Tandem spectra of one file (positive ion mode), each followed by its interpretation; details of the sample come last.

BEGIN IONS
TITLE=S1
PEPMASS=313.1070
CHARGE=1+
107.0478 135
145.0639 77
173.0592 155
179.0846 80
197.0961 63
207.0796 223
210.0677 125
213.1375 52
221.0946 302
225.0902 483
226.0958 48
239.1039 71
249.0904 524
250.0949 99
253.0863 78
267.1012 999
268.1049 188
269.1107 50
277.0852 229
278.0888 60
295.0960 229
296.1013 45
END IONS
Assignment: The ion is C18H17O5+. (p = 1.00). Observed at 220 s.

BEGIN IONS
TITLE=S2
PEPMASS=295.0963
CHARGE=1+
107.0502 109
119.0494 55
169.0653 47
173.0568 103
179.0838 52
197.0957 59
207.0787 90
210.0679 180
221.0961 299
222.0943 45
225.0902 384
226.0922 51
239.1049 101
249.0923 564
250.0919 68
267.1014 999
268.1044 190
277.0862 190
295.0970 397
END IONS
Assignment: The ion is C18H15O4+. (p = 1.00) Co-elutes with S1, which gives this ion as a fragment: possibly formed in the source. Observed at 220 s.

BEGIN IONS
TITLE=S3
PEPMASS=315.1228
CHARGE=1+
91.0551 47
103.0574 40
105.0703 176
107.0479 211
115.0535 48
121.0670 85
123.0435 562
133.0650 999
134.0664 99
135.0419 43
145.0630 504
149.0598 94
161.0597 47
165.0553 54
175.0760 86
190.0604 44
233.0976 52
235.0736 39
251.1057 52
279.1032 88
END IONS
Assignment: Ion C18H19O5+, likely [M+H]+ of C18H18O5; structure open. (p = 0.93). Observed at 230 s.
Possible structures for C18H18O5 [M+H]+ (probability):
5-Hydroxyenterolactone, O=C1OCC(Cc2cccc(O)c2)C1Cc1cc(O)cc(O)c1, p=0.21
4'-Hydroxyenterolactone, O=C1OCC(Cc2ccc(O)c(O)c2)C1Cc1cccc(O)c1, p=0.10
4-Hydroxyenterolactone, O=C1OCC(Cc2cccc(O)c2)C1Cc1ccc(O)c(O)c1, p=0.08
2-Hydroxyenterolactone, O=C1OCC(Cc2cccc(O)c2)C1Cc1cccc(O)c1O, p=0.04
6-Hydroxyenterolactone, O=C1OCC(Cc2cccc(O)c2)C1Cc1cc(O)ccc1O, p=0.04
not listed, p=0.53

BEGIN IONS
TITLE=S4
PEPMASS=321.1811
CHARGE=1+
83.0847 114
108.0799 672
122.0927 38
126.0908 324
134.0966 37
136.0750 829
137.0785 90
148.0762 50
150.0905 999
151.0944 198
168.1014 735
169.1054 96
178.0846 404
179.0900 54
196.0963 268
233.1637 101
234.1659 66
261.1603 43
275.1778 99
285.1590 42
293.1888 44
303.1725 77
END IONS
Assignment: Ion C17H25N2O4+, likely [M+H]+ of C17H24N2O4; structure open. (p = 0.91). Observed at 236 s.

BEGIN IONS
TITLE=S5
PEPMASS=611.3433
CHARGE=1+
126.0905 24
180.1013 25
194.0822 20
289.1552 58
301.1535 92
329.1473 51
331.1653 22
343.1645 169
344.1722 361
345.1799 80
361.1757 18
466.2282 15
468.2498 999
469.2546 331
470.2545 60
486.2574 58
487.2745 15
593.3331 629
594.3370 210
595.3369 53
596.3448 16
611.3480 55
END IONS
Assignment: Ion C33H47N4O7+, likely [M+H]+ of C33H46N4O7; structure open. (p = 0.99). Observed at 238 s.
Possible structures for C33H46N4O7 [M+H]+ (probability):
CCC1C(C=C2NC(Cc3[nH]c(CC4NC(=O)C(C(C)O)=C4C)c(C)c3CCC(=O)O)=C(CCC(=O)O)C2C)NC(=O)C1C, p=0.06
CC=C1C(O)NC(Cc2[nH]c(C=c3[nH]c(=C(O)C4NC(=O)C(C)C4CC)c(C)c3CCC(=O)O)c(CCC(=O)O)c2C)C1C, p=0.06
not listed, p=0.88

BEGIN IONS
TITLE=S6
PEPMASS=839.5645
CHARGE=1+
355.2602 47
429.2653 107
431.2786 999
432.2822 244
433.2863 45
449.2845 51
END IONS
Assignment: The ion is C48H80NaO10+. (p = 1.00). Observed at 299 s.

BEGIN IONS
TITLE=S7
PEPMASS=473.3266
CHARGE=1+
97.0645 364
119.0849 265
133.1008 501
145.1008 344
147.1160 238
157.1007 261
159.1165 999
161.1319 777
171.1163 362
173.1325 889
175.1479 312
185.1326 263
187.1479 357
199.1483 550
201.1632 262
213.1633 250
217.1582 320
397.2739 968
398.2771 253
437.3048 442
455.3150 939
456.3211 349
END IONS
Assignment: The ion is C29H45O5+. (p = 1.00). Observed at 302 s.

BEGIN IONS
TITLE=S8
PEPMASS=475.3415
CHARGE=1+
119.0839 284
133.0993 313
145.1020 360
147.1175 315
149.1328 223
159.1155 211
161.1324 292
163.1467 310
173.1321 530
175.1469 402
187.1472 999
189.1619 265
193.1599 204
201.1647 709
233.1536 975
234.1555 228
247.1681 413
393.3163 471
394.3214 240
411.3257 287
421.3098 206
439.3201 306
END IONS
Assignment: Ion C29H47O5+, likely [M+H]+ of C29H46O5; structure open. (p = 0.91). Observed at 312 s.

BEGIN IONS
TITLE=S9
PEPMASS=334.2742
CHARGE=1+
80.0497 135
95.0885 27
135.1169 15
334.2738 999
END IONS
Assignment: The ion is C21H36NO2+. (p = 0.99). Observed at 316 s.

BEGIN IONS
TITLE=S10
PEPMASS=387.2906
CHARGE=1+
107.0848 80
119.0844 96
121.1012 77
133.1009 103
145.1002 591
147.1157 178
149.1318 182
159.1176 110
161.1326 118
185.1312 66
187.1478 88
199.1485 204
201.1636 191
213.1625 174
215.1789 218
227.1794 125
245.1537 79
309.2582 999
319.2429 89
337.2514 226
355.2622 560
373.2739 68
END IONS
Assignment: The ion is C25H39O3+. (p = 0.99). Observed at 338 s.

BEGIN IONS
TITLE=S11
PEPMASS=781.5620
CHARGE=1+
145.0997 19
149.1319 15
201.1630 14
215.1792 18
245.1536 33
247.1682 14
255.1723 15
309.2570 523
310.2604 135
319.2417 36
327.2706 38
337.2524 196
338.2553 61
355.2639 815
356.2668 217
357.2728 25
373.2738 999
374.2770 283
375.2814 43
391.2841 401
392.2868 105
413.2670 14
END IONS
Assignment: The ion is C48H77O8+. (p = 1.00). Observed at 340 s.

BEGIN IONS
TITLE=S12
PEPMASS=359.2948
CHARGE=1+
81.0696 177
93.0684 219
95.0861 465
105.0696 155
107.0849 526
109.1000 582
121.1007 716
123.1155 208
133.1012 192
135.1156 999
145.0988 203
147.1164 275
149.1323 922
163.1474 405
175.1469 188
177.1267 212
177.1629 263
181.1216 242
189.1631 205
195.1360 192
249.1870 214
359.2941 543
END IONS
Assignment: The ion is C24H39O2+. (p = 1.00). Observed at 416 s.

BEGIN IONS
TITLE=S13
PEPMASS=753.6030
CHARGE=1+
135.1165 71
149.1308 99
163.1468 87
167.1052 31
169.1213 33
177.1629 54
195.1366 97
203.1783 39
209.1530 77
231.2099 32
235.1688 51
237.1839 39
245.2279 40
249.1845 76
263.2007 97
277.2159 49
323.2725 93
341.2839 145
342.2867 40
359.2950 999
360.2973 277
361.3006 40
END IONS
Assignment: The ion is C48H81O6+. (p = 1.00). Observed at 416 s.

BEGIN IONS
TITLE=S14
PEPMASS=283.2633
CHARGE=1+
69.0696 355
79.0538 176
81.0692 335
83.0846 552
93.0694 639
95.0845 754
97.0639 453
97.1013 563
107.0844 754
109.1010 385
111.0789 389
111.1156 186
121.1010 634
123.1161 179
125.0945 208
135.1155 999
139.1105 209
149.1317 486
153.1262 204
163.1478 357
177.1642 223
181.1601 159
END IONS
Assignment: Ion C18H35O2+, likely [M+H]+ of C18H34O2; structure open. Class: Fatty Acyls. (p = 0.86). Observed at 431 s.

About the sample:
Sample origin: Mus musculus
Instrument: maXis
Study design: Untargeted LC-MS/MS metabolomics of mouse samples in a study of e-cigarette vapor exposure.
Sample: extract: methanol; method: C18 reversed-phase UHPLC, positive mode, maXis Impact
Study: SEED - - E-cig
